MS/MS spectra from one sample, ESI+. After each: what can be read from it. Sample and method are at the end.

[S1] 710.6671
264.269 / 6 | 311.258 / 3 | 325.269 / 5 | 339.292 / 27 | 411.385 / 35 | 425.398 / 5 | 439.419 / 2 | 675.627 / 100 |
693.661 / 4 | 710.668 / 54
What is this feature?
Ion formula C44H88NO5+; adduct and structure open. Class: Glycerolipids. (p = 1.00). Retention 9.5 min.
Annotated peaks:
264.269 C18H34N+
411.385 C26H51O3+
425.398 C27H53O3+
675.627 C44H83O4+ loss of H2O + NH3
710.668 C44H88NO5+ precursor

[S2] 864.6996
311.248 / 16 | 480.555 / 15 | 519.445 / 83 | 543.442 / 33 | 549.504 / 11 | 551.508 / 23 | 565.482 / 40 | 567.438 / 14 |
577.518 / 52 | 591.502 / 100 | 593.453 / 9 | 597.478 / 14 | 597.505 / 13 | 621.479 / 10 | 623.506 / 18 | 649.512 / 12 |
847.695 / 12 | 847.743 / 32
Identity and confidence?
Ion formula C55H94NO6+; adduct and structure open. Class: Glycerolipids. (p = 0.97). Retention 9.5 min.
Annotated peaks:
519.445 C36H57NO+•
543.442 C35H59O4+
549.504 C39H65O+
551.508 C38H65NO+•
565.482 C35H65O5+
567.438 C37H59O4+
577.518 C37H69O4+
593.453 C39H61O4+
597.478 C38H63NO4+•
597.505 C36H69O6+
623.506 C41H67O4+

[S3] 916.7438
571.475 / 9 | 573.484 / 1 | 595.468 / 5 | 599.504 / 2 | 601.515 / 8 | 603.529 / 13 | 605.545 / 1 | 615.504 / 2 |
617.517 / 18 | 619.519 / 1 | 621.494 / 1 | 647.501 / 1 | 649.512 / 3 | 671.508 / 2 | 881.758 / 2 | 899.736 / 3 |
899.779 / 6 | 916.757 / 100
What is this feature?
Ion formula C59H98NO6+; adduct and structure open. Class: Glycerolipids. (p = 0.97). Retention 9.7 min.
Annotated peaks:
573.484 C37H65O4+
595.468 C39H63O4+
599.504 C39H67O4+
601.515 C39H69O4+
615.504 C42H65NO2+•
647.501 C43H67O4+
671.508 C45H67O4+
899.736 C59H97NO5+•

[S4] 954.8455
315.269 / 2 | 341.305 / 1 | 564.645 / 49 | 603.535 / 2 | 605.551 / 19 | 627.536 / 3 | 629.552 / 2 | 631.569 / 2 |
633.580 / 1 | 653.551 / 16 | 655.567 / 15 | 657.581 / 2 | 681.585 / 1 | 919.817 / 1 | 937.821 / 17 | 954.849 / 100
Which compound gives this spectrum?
Ion formula C61H112NO6+; adduct and structure open. Class: Glycerolipids. (p = 0.99). Retention 10.8 min.
Annotated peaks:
564.645 C39H82N+
603.535 C39H71O4+
605.551 C39H73O4+
627.536 C41H71O4+
631.569 C41H75O4+
653.551 C43H73O4+
655.567 C43H75O4+
657.581 C43H77O4+
937.821 C61H109O6+ loss of NH3
954.849 C61H112NO6+ precursor

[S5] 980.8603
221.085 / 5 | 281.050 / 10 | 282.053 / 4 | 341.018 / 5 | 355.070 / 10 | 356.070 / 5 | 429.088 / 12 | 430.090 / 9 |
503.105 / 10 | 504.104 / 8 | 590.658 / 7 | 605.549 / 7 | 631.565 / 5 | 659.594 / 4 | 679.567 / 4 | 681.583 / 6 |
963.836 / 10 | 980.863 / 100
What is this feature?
Level 4: C63H114NO6+. Retention 10.8 min.
Annotated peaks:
221.085 C15H11NO+•
590.658 C41H84N+
605.549 C39H73O4+
631.565 C41H75O4+
659.594 C43H79O4+
679.567 C45H75O4+
681.583 C45H77O4+
963.836 C63H111O6+ loss of NH3
980.863 C63H114NO6+ precursor

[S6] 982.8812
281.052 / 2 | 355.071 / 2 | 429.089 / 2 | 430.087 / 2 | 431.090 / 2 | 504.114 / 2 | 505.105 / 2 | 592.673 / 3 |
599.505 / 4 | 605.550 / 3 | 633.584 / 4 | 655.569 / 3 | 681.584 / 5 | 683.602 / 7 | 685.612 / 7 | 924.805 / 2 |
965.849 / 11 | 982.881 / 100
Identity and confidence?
Formula only (level 4): ion C63H116NO6+; adduct uncertain. Retention 10.9 min.
Annotated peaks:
592.673 C41H86N+
599.505 C39H67O4+
605.550 C39H73O4+
633.584 C41H77O4+
655.569 C43H75O4+
681.584 C45H77O4+
685.612 C45H81O4+
924.805 C59H106NO6+ loss of C4H10
965.849 C63H113O6+ loss of NH3
982.881 C63H116NO6+ precursor

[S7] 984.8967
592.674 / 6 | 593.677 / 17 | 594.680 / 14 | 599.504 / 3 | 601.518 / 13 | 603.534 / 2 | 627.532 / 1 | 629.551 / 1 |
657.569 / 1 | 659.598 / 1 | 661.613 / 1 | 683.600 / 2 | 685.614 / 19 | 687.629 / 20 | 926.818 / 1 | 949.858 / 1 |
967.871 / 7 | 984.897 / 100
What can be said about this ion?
Ion formula C63H118NO6+; adduct and structure open. Class: Glycerolipids. (p = 0.99). Retention 11.1 min.
Annotated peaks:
592.674 C41H86N+
599.504 C39H67O4+
601.518 C39H69O4+
603.534 C39H71O4+
627.532 C41H71O4+
629.551 C41H73O4+
659.598 C43H79O4+
661.613 C43H81O4+
683.600 C45H79O4+
685.614 C45H81O4+
687.629 C45H83O4+
967.871 C63H115O6+ loss of NH3
984.897 C63H118NO6+ precursor

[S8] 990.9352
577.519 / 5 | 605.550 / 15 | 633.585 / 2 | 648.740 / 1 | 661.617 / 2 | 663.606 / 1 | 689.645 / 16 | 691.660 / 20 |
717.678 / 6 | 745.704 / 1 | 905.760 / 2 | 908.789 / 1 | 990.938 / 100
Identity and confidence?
Ion formula probably C63H124NO6+. Retention 11.8 min.
Annotated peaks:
577.519 C37H69O4+
605.550 C39H73O4+
633.585 C41H77O4+
648.740 C45H94N+
661.617 C43H81O4+
689.645 C45H85O4+
691.660 C45H87O4+
717.678 C47H89O4+
990.938 C63H124NO6+ precursor

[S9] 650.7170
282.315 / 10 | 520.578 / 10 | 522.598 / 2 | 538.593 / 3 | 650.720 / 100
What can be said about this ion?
Ion formula C44H92NO+; adduct and structure open. Class: Organonitrogen compounds. (p = 0.94). Retention 12.1 min.
Annotated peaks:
282.315 C19H40N+
520.578 C36H74N+
522.598 C36H76N+
538.593 C36H76NO+
650.720 C44H92NO+ precursor

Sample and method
Organism or sample type: Mus musculus
Material: dorsal root ganglia
Time: 24 weeks of age
Strain: C57BL/6
Treatment: high-fat diet
Dataset: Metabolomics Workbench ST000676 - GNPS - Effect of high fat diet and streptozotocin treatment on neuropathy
